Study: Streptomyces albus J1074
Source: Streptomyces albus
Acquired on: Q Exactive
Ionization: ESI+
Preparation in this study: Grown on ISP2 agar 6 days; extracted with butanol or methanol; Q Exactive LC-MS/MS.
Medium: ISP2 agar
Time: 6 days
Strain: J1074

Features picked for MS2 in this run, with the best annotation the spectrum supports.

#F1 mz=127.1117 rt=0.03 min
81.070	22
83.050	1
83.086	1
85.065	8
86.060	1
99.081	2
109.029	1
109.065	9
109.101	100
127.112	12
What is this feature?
The ion is C8H15O+. Estimated probability 0.99.
Peaks:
- 81.070 = C6H9+ (loss of C2H6O)
- 85.065 = C5H9O+ (loss of C3H6)
- 109.101 = C8H13+ (loss of H2O)
- 127.112 = precursor

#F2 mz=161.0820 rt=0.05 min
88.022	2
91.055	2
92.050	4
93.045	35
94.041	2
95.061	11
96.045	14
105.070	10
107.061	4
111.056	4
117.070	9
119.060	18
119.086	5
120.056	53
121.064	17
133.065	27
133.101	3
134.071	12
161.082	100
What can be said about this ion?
The ion is C8H9N4+. Estimated probability 0.97.
Peaks:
- 92.050 = C6H6N+ (loss of C2H3N3)
- 93.045 = C5H5N2+ (loss of C3H4N2)
- 95.061 = C5H7N2+ (loss of C3H2N2)
- 107.061 = C6H7N2+ (loss of C2H2N2)
- 119.060 = C7H7N2+ (loss of CH2N2)
- 120.056 = C6H6N3+ (loss of C2H3N)
- 121.064 = C6H7N3+•
- 161.082 = precursor

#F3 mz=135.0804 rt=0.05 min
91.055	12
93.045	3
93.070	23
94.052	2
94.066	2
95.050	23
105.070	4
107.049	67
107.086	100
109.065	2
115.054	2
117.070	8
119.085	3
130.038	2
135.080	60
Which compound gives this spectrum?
The ion is C9H11O+. Estimated probability 1.00.
Peaks:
- 91.055 = C7H7+ (loss of C2H4O)
- 93.070 = C7H9+ (loss of C2H2O)
- 95.050 = C6H7O+ (loss of C3H4)
- 105.070 = C8H9+ (loss of CH2O)
- 107.049 = C7H7O+ (loss of C2H4)
- 107.086 = C8H11+ (loss of CO)
- 117.070 = C9H9+ (loss of H2O)
- 135.080 = precursor

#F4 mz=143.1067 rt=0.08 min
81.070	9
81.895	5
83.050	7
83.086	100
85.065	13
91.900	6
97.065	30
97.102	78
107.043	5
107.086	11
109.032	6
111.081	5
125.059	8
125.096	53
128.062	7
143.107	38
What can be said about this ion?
C8H15O2+; most likely C8H14O2 as [M+H]+. No structure assigned. Estimated probability 0.90.
Chance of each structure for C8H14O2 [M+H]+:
- CCCC1CCCC(=O)O1, p=0.38
- gamma-Octanolactone, CCCCC1CCC(=O)O1, p=0.12
- other, p=0.50
Peaks:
- 81.070 = C6H9+ (loss of C2H6O2)
- 83.050 = C5H7O+ (loss of C3H8O)
- 83.086 = C6H11+ (loss of C2H4O2)
- 85.065 = C5H9O+ (loss of C3H6O)
- 97.065 = C6H9O+ (loss of C2H6O)
- 97.102 = C7H13+ (loss of CH2O2)
- 107.086 = C8H11+ (loss of 2 H2O)
- 111.081 = C7H11O+ (loss of CH4O)
- 125.096 = C8H13O+ (loss of H2O)
- 143.107 = precursor

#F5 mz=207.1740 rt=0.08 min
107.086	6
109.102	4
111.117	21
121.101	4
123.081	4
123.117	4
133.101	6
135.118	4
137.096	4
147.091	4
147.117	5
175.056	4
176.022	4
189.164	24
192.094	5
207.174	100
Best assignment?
The ion is C14H23O+. Estimated probability 1.00.
Peaks:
- 107.086 = C8H11+
- 109.102 = C8H13+ (loss of C6H10O)
- 111.117 = C8H15+ (loss of C6H8O)
- 121.101 = C9H13+ (loss of C5H10O)
- 123.081 = C8H11O+ (loss of C6H12)
- 123.117 = C9H15+ (loss of C5H8O)
- 133.101 = C10H13+ (loss of C4H10O)
- 135.118 = C10H15+ (loss of C4H8O)
- 137.096 = C9H13O+ (loss of C5H10)
- 147.117 = C11H15+ (loss of C3H8O)
- 189.164 = C14H21+ (loss of H2O)
- 207.174 = precursor

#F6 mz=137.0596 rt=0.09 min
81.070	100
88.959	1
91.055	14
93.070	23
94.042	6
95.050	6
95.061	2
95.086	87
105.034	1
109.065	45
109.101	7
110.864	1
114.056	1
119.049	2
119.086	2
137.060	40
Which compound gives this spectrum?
The ion is C8H9O2+. Estimated probability 1.00.
Peaks:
- 81.070 = C6H9+ (loss of C2O2)
- 91.055 = C7H7+ (loss of CH2O2)
- 93.070 = C7H9+ (loss of CO2)
- 95.050 = C6H7O+ (loss of C2H2O)
- 109.065 = C7H9O+ (loss of CO)
- 137.060 = precursor

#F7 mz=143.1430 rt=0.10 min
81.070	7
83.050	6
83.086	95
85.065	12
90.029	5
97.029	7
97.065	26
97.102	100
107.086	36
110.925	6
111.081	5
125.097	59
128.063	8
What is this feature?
C9H19O+; most likely C9H18O as [M+H]+. No structure assigned. Estimated probability 1.00.
Peaks:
- 81.070 = C6H9+ (loss of C3H10O)
- 83.086 = C6H11+ (loss of C3H8O)
- 85.065 = C5H9O+ (loss of C4H10)
- 97.102 = C7H13+ (loss of C2H6O)

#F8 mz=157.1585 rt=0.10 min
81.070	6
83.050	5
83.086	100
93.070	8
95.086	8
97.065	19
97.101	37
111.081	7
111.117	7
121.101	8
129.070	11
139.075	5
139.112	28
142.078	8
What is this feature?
C10H21O+; most likely C10H20O as [M+H]+. No structure assigned. Estimated probability 0.97.
Peaks:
- 81.070 = C6H9+ (loss of C4H12O)
- 83.086 = C6H11+ (loss of C4H10O)
- 95.086 = C7H11+ (loss of C3H10O)
- 97.101 = C7H13+ (loss of C3H8O)
- 111.117 = C8H15+ (loss of C2H6O)

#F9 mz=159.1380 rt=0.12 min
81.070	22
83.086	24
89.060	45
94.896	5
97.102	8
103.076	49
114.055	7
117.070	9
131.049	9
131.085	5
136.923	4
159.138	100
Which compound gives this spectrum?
C9H19O2+; most likely C9H18O2 as [M+H]+. No structure assigned. Likely class: Fatty Acyls. Estimated probability 0.99.
Chance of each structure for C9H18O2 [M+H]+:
- Perlargonic acid, CCCCCCCCC(=O)O, p=0.30
- 7-methyloctanoic acid, CC(C)CCCCCC(=O)O, p=0.10
- 4-Methyl-octanoic Acid, CCCCC(C)CCC(=O)O, p=0.05
- 6-methyloctanoic acid, CCC(C)CCCCC(=O)O, p=0.05
- other, p=0.50
Peaks:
- 81.070 = C6H9+ (loss of C3H10O2)
- 83.086 = C6H11+ (loss of C3H8O2)
- 97.102 = C7H13+ (loss of C2H6O2)
- 103.076 = C5H11O2+ (loss of C4H8)
- 159.138 = precursor

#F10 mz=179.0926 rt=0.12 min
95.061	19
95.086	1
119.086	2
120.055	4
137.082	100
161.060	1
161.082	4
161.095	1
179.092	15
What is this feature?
The ion is C8H11N4O+. Estimated probability 1.00.
Peaks:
- 95.061 = C5H7N2+ (loss of C3H4N2O)
- 137.082 = C6H9N4+ (loss of C2H2O)
- 179.092 = precursor

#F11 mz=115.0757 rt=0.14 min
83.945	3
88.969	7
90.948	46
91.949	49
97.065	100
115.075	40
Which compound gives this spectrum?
C6H11O2+; most likely C6H10O2 as [M+H]+. No structure assigned. Estimated probability 0.95.
Chance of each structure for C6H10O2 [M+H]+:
- 2-Hexenoic acid, CCCC=CC(=O)O, p=0.13
- Hexane-2,5-dione, CC(=O)CCC(C)=O, p=0.07
- 4-Methyl-2-pentenoic acid, CC(C)C=CC(=O)O, p=0.04
- 5-Hexanolide, CC1CCCC(=O)O1, p=0.04
- Cyclopentanecarboxylic acid, O=C(O)C1CCCC1, p=0.03
- other, p=0.69
Peaks:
- 97.065 = C6H9O+ (loss of H2O)
- 115.075 = precursor

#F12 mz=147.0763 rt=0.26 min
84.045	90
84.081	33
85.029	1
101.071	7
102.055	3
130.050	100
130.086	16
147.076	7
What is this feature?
Glutamine, C5H10N2O3, [M+H]+, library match (level 2). SMILES O=C(O)C(N)CCC(N)=O.
Peaks:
- 84.045 = C4H6NO+ (loss of CH5NO2)
- 85.029 = C4H5O2+ (loss of CH6N2O)
- 101.071 = C4H9N2O+ (loss of CH2O2)
- 102.055 = C4H8NO2+ (loss of CH3NO)
- 130.050 = C5H8NO3+ (loss of NH3)
- 147.076 = precursor

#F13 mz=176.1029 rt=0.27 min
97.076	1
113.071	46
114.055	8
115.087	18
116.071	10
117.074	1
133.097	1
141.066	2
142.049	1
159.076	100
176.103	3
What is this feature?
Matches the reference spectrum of Citrulline. Formula C6H13N3O3, ion [M+H]+, structure NC(=O)NCCCC(N)C(=O)O.
Peaks:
- 97.076 = C5H9N2+ (loss of CH5NO3)
- 113.071 = C5H9N2O+ (loss of CH5NO2)
- 114.055 = C5H8NO2+ (loss of CH6N2O)
- 115.087 = C5H11N2O+ (loss of CH3NO2)
- 116.071 = C5H10NO2+ (loss of CH4N2O)
- 141.066 = C6H9N2O2+ (loss of H2O + NH3)
- 159.076 = C6H11N2O3+ (loss of NH3)
- 176.103 = precursor

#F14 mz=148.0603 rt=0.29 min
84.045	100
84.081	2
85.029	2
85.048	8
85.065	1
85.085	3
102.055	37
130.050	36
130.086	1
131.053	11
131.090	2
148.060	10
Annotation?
Neutral formula C5H9NO4 ([M+H]+); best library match glutamic acid, SMILES NC(CCC(=O)O)C(=O)O. No standard was run, so an isomer is possible.
Peaks:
- 84.045 = C4H6NO+ (loss of CH2O2 + H2O)
- 85.029 = C4H5O2+ (loss of CH5NO2)
- 102.055 = C4H8NO2+ (loss of CH2O2)
- 130.050 = C5H8NO3+ (loss of H2O)
- 148.060 = precursor

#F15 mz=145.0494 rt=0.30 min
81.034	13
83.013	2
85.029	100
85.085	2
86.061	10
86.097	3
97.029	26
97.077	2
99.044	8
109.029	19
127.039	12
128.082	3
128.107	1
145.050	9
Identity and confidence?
The ion is C6H9O4+. Estimated probability 1.00.
Peaks:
- 81.034 = C5H5O+ (loss of CH2O2 + H2O)
- 85.029 = C4H5O2+ (loss of C2H4O2)
- 97.029 = C5H5O2+ (loss of CH4O2)
- 99.044 = C5H7O2+ (loss of CH2O2)
- 109.029 = C6H5O2+ (loss of 2 H2O)
- 127.039 = C6H7O3+ (loss of H2O)
- 145.050 = precursor

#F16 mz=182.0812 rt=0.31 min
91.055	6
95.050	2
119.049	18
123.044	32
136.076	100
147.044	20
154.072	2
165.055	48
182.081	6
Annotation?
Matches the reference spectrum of Tyrosine. Formula C9H11NO3, ion [M+H]+, structure NC(Cc1ccc(O)cc1)C(=O)O. Stereochemistry is not determined.
Peaks:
- 91.055 = C7H7+ (loss of C2H5NO3)
- 95.050 = C6H7O+ (loss of C3H5NO2)
- 119.049 = C8H7O+ (loss of CH5NO2)
- 123.044 = C7H7O2+ (loss of C2H5NO)
- 136.076 = C8H10NO+ (loss of CH2O2)
- 147.044 = C9H7O2+ (loss of H2O + NH3)
- 165.055 = C9H9O3+ (loss of NH3)
- 182.081 = precursor

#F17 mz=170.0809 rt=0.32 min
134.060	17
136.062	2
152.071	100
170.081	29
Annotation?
C8H12NO3+; most likely C8H11NO3 as [M+H]+. No structure assigned. Estimated probability 0.97.
Chance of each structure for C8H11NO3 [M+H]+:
- pyridoxine, Cc1ncc(CO)c(CO)c1O, p=0.48
- other, p=0.52
Peaks:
- 134.060 = C8H8NO+ (loss of 2 H2O)
- 152.071 = C8H10NO2+ (loss of H2O)
- 170.081 = precursor

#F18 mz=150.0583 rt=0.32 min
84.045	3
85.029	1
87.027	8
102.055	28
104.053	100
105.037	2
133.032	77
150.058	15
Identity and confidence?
C5H11NO2S, seen as [M+H]+; assigned to Methionine, CSCCC(N)C(=O)O. Estimated probability 0.91.
Chance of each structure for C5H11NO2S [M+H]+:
- Methionine, CSCCC(N)C(=O)O, p=0.91
- other, p=0.09
Peaks:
- 87.027 = C4H7S+ (loss of CH5NO2)
- 102.055 = C4H8NO2+ (loss of CH4S)
- 104.053 = C4H10NS+ (loss of CH2O2)
- 133.032 = C5H9O2S+ (loss of NH3)
- 150.058 = precursor

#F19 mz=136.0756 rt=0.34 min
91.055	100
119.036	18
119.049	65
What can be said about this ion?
The ion is C8H10NO+. Possibly formed in the source. Estimated probability 0.98.
Peaks:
- 91.055 = C7H7+ (loss of CH3NO)
- 119.049 = C8H7O+ (loss of NH3)

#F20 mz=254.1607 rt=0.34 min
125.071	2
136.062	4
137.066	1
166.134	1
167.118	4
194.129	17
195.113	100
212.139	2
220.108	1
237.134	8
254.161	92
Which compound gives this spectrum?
The ion is C11H20N5O2+. Estimated probability 1.00.
Peaks:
- 194.129 = C10H16N3O+ (loss of CH4N2O)
- 195.113 = C10H15N2O2+ (loss of CH5N3)
- 237.134 = C11H17N4O2+ (loss of NH3)
- 254.161 = precursor
